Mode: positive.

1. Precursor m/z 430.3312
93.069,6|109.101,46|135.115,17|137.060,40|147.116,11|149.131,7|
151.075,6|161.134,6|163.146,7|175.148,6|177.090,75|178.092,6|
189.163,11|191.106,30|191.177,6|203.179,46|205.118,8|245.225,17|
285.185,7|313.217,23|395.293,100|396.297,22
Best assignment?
C27H44NO3+; most likely C27H40O3 as [M+NH4]+. No structure assigned. It comes off at 556 s.
Peak formulas, by exact mass: m/z 395.293 C27H39O2+ loss of H2O + NH3; m/z 285.185 C19H25O2+; m/z 203.179 C15H23+; m/z 191.106 C12H15O2+; m/z 189.163 C14H21+; m/z 177.090 C11H13O2+; m/z 175.148 C13H19+; m/z 151.075 C9H11O2+; m/z 147.116 C11H15+; m/z 137.060 C8H9O2+; m/z 109.101 C8H13+; m/z 93.069 C7H9+
Chance of each structure for C27H40O3 [M+NH4]+: CC(C)=CC(O)CC(C)=CCCC(C)=CCCC1(C)CCc2cc(O)cc(C)c2O1 0.10; CC(=CCCC1(C)CCc2cc(O)cc(C)c2O1)CCC=C(C)CCC1OC1(C)C 0.04; other 0.86

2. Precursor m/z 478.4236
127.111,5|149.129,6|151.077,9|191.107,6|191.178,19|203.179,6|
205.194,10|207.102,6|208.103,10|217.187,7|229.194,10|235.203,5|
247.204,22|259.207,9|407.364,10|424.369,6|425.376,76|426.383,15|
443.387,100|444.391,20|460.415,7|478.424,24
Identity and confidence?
C30H56NO3+; most likely C30H52O3 as [M+NH4]+. No structure assigned. It comes off at 559 s.
Peak formulas, by exact mass: m/z 478.424 C30H56NO3+ (precursor); m/z 460.415 C30H54NO2+ loss of H2O; m/z 443.387 C30H51O2+ loss of H2O + NH3; m/z 425.376 C30H49O+ loss of 2 H2O + NH3; m/z 229.194 C17H25+; m/z 205.194 C15H25+; m/z 203.179 C15H23+; m/z 191.178 C14H23+; m/z 127.111 C8H15O+
Chance of each structure for C30H52O3 [M+NH4]+: Cabraleadiol, CC(C)(O)C1CCC(C)(C2CCC3(C)C2CCC2C4(C)CCC(O)C(C)(C)C4CCC23C)O1 0.18; C=C(CCC(O)C(C)(C)O)C1CCC2(C)C1CCC1C3(C)CCC(O)C(C)(C)C3CCC12C 0.04; Protopanaxadiol, CC(C)=CCCC(C)(O)C1CCC2(C)C1C(O)CC1C3(C)CCC(O)C(C)(C)C3CCC12C 0.03; other 0.75

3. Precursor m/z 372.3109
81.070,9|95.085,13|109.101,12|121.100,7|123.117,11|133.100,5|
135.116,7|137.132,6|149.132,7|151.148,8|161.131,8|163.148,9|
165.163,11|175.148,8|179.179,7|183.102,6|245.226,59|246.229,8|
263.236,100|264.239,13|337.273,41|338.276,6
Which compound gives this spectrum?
[M+NH4]+ of MG 18:2, C21H38O4. It comes off at 559 s.
Peak formulas, by exact mass: m/z 337.273 C21H37O3+ loss of H2O + NH3; m/z 263.236 C18H31O+; m/z 245.226 C18H29+; m/z 183.102 C10H15O3+; m/z 179.179 C13H23+; m/z 175.148 C13H19+; m/z 165.163 C12H21+; m/z 163.148 C12H19+; m/z 151.148 C11H19+; m/z 137.132 C10H17+; m/z 109.101 C8H13+; m/z 95.085 C7H11+; m/z 81.070 C6H9+

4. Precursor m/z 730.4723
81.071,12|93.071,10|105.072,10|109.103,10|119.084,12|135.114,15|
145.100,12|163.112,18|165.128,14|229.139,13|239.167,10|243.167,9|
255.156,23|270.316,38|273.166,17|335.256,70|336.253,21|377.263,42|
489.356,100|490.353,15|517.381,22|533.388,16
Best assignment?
No confident match or formula. It comes off at 565 s.

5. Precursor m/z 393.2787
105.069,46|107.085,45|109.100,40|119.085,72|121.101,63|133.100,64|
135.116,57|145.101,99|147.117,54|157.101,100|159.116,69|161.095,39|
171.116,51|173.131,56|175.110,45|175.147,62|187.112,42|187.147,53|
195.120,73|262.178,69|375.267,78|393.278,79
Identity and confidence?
The ion is C27H37O2+. It comes off at 567 s.
Peak formulas, by exact mass: m/z 393.278 C27H37O2+ (precursor); m/z 375.267 C27H35O+ loss of H2O; m/z 187.147 C14H19+; m/z 187.112 C13H15O+; m/z 175.147 C13H19+; m/z 171.116 C13H15+; m/z 161.095 C11H13O+; m/z 159.116 C12H15+; m/z 157.101 C12H13+; m/z 147.117 C11H15+; m/z 145.101 C11H13+; m/z 119.085 C9H11+; m/z 109.100 C8H13+; m/z 107.085 C8H11+; m/z 105.069 C8H9+

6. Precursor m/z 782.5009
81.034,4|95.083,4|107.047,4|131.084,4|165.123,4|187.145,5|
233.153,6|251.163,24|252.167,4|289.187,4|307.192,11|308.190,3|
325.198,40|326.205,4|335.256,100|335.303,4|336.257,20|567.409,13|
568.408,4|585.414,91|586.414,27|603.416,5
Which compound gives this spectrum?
Unknown. It comes off at 569 s.

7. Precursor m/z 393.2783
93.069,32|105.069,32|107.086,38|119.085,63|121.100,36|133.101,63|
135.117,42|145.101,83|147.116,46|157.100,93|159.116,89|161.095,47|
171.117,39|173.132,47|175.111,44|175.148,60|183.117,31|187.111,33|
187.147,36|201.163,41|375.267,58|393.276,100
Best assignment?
C27H37O2+; most likely C27H36O2 as [M+H]+. No structure assigned. It comes off at 570 s.
Peak formulas, by exact mass: m/z 393.276 C27H37O2+ (precursor); m/z 375.267 C27H35O+ loss of H2O; m/z 201.163 C15H21+; m/z 187.147 C14H19+; m/z 187.111 C13H15O+; m/z 183.117 C14H15+; m/z 175.148 C13H19+; m/z 175.111 C12H15O+; m/z 173.132 C13H17+; m/z 171.117 C13H15+; m/z 161.095 C11H13O+; m/z 159.116 C12H15+; m/z 157.100 C12H13+; m/z 147.116 C11H15+; m/z 145.101 C11H13+; m/z 119.085 C9H11+; m/z 107.086 C8H11+; m/z 105.069 C8H9+; m/z 93.069 C7H9+
Chance of each structure for C27H36O2 [M+H]+: 3-hydroxy-10'-apo-alpha-carotenal, CC(C=CC=O)=CC=CC=C(C)C=CC=C(C)C=CC1C(C)=CC(O)CC1(C)C 0.37; other 0.63

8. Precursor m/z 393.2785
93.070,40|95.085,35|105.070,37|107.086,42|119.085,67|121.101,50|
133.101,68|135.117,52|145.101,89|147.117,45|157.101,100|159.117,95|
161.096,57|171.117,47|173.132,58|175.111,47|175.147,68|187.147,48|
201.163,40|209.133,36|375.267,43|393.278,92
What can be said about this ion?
The ion is C27H37O2+. It comes off at 571 s.
Peak formulas, by exact mass: m/z 393.278 C27H37O2+ (precursor); m/z 375.267 C27H35O+ loss of H2O; m/z 209.133 C16H17+; m/z 201.163 C15H21+; m/z 187.147 C14H19+; m/z 175.147 C13H19+; m/z 175.111 C12H15O+; m/z 173.132 C13H17+; m/z 171.117 C13H15+; m/z 161.096 C11H13O+; m/z 159.117 C12H15+; m/z 157.101 C12H13+; m/z 147.117 C11H15+; m/z 145.101 C11H13+; m/z 119.085 C9H11+; m/z 107.086 C8H11+; m/z 105.070 C8H9+; m/z 95.085 C7H11+; m/z 93.070 C7H9+

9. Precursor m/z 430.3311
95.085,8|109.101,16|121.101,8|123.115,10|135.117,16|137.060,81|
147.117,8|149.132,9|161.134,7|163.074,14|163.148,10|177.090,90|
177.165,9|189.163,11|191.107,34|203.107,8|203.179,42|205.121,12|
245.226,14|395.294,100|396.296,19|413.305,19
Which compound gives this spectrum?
The ion is C27H44NO3+. Likely class: Prenol lipids. It comes off at 574 s.
Peak formulas, by exact mass: m/z 413.305 C27H41O3+ loss of NH3; m/z 395.294 C27H39O2+ loss of H2O + NH3; m/z 245.226 C18H29+; m/z 205.121 C13H17O2+; m/z 203.179 C15H23+; m/z 191.107 C12H15O2+; m/z 189.163 C14H21+; m/z 177.090 C11H13O2+; m/z 163.148 C12H19+; m/z 163.074 C10H11O2+; m/z 147.117 C11H15+; m/z 137.060 C8H9O2+; m/z 109.101 C8H13+; m/z 95.085 C7H11+

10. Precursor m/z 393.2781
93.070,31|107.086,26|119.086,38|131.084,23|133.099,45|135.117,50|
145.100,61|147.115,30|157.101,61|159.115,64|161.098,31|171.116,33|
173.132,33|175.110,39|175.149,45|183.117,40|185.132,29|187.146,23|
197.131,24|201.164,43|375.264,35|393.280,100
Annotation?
The ion is C27H37O2+. It comes off at 576 s.
Peak formulas, by exact mass: m/z 393.280 C27H37O2+ (precursor); m/z 201.164 C15H21+; m/z 197.131 C15H17+; m/z 185.132 C14H17+; m/z 183.117 C14H15+; m/z 175.110 C12H15O+; m/z 173.132 C13H17+; m/z 171.116 C13H15+; m/z 159.115 C12H15+; m/z 157.101 C12H13+; m/z 147.115 C11H15+; m/z 145.100 C11H13+; m/z 119.086 C9H11+; m/z 107.086 C8H11+; m/z 93.070 C7H9+

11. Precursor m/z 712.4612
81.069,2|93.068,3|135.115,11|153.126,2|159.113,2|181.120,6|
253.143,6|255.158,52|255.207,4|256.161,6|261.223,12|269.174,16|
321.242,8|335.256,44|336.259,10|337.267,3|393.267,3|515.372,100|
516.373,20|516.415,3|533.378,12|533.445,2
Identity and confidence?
Unknown. It comes off at 581 s.

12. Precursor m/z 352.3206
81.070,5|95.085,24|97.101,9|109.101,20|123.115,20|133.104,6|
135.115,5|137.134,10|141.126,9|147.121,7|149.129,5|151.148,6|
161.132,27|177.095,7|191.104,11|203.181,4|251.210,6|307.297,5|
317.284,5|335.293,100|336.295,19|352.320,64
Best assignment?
The ion is C22H42NO2+. It comes off at 581 s.
Peak formulas, by exact mass: m/z 352.320 C22H42NO2+ (precursor); m/z 335.293 C22H39O2+ loss of NH3; m/z 317.284 C22H37O+ loss of H2O + NH3; m/z 151.148 C11H19+; m/z 141.126 C9H17O+; m/z 109.101 C8H13+; m/z 97.101 C7H13+; m/z 95.085 C7H11+; m/z 81.070 C6H9+

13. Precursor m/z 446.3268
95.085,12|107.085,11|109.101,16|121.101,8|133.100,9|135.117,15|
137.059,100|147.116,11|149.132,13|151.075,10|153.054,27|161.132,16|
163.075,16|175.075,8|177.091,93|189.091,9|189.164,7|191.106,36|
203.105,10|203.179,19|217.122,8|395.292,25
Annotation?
The ion is C27H44NO4+. Likely class: Prenol lipids. It comes off at 589 s.
Peak formulas, by exact mass: m/z 217.122 C14H17O2+; m/z 203.179 C15H23+; m/z 191.106 C12H15O2+; m/z 189.164 C14H21+; m/z 189.091 C12H13O2+; m/z 177.091 C11H13O2+; m/z 175.075 C11H11O2+; m/z 163.075 C10H11O2+; m/z 153.054 C8H9O3+; m/z 151.075 C9H11O2+; m/z 147.116 C11H15+; m/z 137.059 C8H9O2+; m/z 109.101 C8H13+; m/z 107.085 C8H11+; m/z 95.085 C7H11+

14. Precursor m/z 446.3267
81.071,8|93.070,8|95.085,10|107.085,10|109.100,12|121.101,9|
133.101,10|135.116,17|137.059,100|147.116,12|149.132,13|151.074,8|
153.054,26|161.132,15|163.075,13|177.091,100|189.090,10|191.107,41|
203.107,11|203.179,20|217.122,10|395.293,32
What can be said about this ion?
The ion is C27H44NO4+. It comes off at 589 s.
Peak formulas, by exact mass: m/z 217.122 C14H17O2+; m/z 203.179 C15H23+; m/z 203.107 C13H15O2+; m/z 191.107 C12H15O2+; m/z 189.090 C12H13O2+; m/z 177.091 C11H13O2+; m/z 163.075 C10H11O2+; m/z 153.054 C8H9O3+; m/z 151.074 C9H11O2+; m/z 147.116 C11H15+; m/z 137.059 C8H9O2+; m/z 109.100 C8H13+; m/z 107.085 C8H11+; m/z 95.085 C7H11+; m/z 93.070 C7H9+; m/z 81.071 C6H9+

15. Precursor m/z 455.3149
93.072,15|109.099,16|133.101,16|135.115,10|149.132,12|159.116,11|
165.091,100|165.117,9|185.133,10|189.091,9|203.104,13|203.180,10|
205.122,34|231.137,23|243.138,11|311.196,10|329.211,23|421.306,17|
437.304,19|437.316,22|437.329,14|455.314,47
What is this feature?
The ion is C29H43O4+. It comes off at 592 s.
Peak formulas, by exact mass: m/z 455.314 C29H43O4+ (precursor); m/z 437.304 C29H41O3+ loss of H2O; m/z 329.211 C21H29O3+; m/z 243.138 C16H19O2+; m/z 231.137 C15H19O2+; m/z 205.122 C13H17O2+; m/z 203.180 C15H23+; m/z 189.091 C12H13O2+; m/z 185.133 C14H17+; m/z 165.091 C10H13O2+; m/z 159.116 C12H15+

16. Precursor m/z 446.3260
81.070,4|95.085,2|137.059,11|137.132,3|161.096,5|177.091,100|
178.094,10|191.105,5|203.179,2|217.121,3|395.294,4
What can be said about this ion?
C27H44NO4+; most likely C27H40O4 as [M+NH4]+. No structure assigned. Likely class: Prenol lipids. It comes off at 594 s.
Peak formulas, by exact mass: m/z 191.105 C12H15O2+; m/z 177.091 C11H13O2+; m/z 161.096 C11H13O+; m/z 137.059 C8H9O2+; m/z 81.070 C6H9+

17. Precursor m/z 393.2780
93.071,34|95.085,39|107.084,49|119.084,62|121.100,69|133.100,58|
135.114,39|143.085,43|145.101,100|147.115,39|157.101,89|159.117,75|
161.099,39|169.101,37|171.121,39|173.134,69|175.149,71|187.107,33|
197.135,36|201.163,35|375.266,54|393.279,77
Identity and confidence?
The ion is C27H37O2+. It comes off at 595 s.
Peak formulas, by exact mass: m/z 393.279 C27H37O2+ (precursor); m/z 375.266 C27H35O+ loss of H2O; m/z 201.163 C15H21+; m/z 175.149 C13H19+; m/z 169.101 C13H13+; m/z 159.117 C12H15+; m/z 157.101 C12H13+; m/z 145.101 C11H13+; m/z 143.085 C11H11+; m/z 107.084 C8H11+; m/z 95.085 C7H11+

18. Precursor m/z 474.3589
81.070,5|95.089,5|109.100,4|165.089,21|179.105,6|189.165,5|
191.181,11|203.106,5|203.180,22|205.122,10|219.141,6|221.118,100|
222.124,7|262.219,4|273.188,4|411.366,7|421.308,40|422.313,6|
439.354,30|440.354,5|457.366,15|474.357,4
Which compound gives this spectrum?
No confident match or formula. It comes off at 600 s.

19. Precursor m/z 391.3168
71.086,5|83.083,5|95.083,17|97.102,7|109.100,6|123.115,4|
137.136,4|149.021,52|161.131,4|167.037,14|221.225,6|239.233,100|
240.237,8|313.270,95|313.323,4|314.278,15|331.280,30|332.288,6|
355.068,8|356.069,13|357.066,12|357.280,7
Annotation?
Unassigned. It comes off at 610 s.

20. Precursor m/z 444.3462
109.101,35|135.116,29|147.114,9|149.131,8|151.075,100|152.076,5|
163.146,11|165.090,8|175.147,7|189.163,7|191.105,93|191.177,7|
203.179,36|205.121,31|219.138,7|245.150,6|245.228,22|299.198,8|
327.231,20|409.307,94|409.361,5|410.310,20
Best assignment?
C28H46NO3+; most likely C28H42O3 as [M+NH4]+. No structure assigned. Likely class: Prenol lipids. It comes off at 612 s.
Peak formulas, by exact mass: m/z 327.231 C22H31O2+; m/z 219.138 C14H19O2+; m/z 203.179 C15H23+; m/z 191.105 C12H15O2+; m/z 189.163 C14H21+; m/z 175.147 C13H19+; m/z 165.090 C10H13O2+; m/z 151.075 C9H11O2+; m/z 109.101 C8H13+

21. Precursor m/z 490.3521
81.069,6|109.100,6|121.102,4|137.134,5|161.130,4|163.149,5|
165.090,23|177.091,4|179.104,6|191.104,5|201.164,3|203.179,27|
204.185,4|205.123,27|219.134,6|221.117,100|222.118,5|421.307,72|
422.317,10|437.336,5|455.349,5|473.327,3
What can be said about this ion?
The ion is C29H48NO5+. This ion alone may not settle the call. It comes off at 615 s.
Peak formulas, by exact mass: m/z 221.117 C13H17O3+; m/z 203.179 C15H23+; m/z 177.091 C11H13O2+; m/z 165.090 C10H13O2+; m/z 81.069 C6H9+

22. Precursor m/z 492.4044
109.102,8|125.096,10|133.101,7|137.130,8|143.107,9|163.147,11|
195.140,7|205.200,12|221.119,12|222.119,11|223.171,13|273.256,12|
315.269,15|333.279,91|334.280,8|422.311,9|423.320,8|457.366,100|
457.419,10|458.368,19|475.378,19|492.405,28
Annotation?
C30H54NO4+; most likely C30H50O4 as [M+NH4]+. No structure assigned. It comes off at 617 s.
Peak formulas, by exact mass: m/z 492.405 C30H54NO4+ (precursor); m/z 475.378 C30H51O4+ loss of NH3; m/z 457.366 C30H49O3+ loss of H2O + NH3; m/z 333.279 C22H37O2+; m/z 315.269 C22H35O+; m/z 273.256 C20H33+; m/z 163.147 C12H19+; m/z 143.107 C8H15O2+; m/z 125.096 C8H13O+; m/z 109.102 C8H13+
Chance of each structure for C30H50O4 [M+NH4]+: eichlerianic acid, C=C(C)C1CCC2(C)C(CCC3C(C4(C)CCC(C(C)(C)O)O4)CCC32C)C1(C)CCC(=O)O 0.27; other 0.73

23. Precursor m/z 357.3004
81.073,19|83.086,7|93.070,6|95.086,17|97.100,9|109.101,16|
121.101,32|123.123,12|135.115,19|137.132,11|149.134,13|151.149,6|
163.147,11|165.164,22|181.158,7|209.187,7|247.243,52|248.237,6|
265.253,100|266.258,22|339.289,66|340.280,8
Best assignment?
C21H41O4+; most likely C21H40O4 as [M+H]+. No structure assigned. It comes off at 624 s.
Peak formulas, by exact mass: m/z 339.289 C21H39O3+ loss of H2O; m/z 265.253 C18H33O+ loss of C3H8O3; m/z 181.158 C12H21O+; m/z 165.164 C12H21+; m/z 163.147 C12H19+; m/z 137.132 C10H17+; m/z 109.101 C8H13+; m/z 97.100 C7H13+; m/z 95.086 C7H11+; m/z 93.070 C7H9+; m/z 83.086 C6H11+

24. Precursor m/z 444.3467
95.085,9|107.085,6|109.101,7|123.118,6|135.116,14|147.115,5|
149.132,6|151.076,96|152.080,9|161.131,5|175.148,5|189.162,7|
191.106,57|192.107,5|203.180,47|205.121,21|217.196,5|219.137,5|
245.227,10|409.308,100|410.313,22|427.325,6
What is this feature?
C28H46NO3+; most likely C28H42O3 as [M+NH4]+. No structure assigned. Likely class: Prenol lipids. It comes off at 626 s.
Peak formulas, by exact mass: m/z 409.308 C28H41O2+ loss of H2O + NH3; m/z 219.137 C14H19O2+; m/z 205.121 C13H17O2+; m/z 203.180 C15H23+; m/z 191.106 C12H15O2+; m/z 175.148 C13H19+; m/z 151.076 C9H11O2+; m/z 109.101 C8H13+; m/z 107.085 C8H11+; m/z 95.085 C7H11+

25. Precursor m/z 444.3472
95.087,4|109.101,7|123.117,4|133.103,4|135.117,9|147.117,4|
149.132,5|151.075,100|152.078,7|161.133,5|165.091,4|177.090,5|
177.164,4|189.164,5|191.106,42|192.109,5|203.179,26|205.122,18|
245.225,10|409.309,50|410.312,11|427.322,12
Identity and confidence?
C28H46NO3+; most likely C28H42O3 as [M+NH4]+. No structure assigned. Likely class: Prenol lipids. It comes off at 629 s.
Peak formulas, by exact mass: m/z 409.309 C28H41O2+ loss of H2O + NH3; m/z 245.225 C18H29+; m/z 205.122 C13H17O2+; m/z 203.179 C15H23+; m/z 191.106 C12H15O2+; m/z 189.164 C14H21+; m/z 177.164 C13H21+; m/z 177.090 C11H13O2+; m/z 151.075 C9H11O2+; m/z 147.117 C11H15+; m/z 109.101 C8H13+

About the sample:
Source: Euphorbia hirta
Instrument: Maxis II q-TOF
Study design: Untargeted LC-MS/MS profiling of various Euphorbia species and plant parts (stems, trunks, pools) with QC and solvent blank runs. The design compares species, with no intervention.
Preparation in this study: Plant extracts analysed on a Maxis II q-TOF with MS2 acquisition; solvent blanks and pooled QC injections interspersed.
Title: Various plant parts
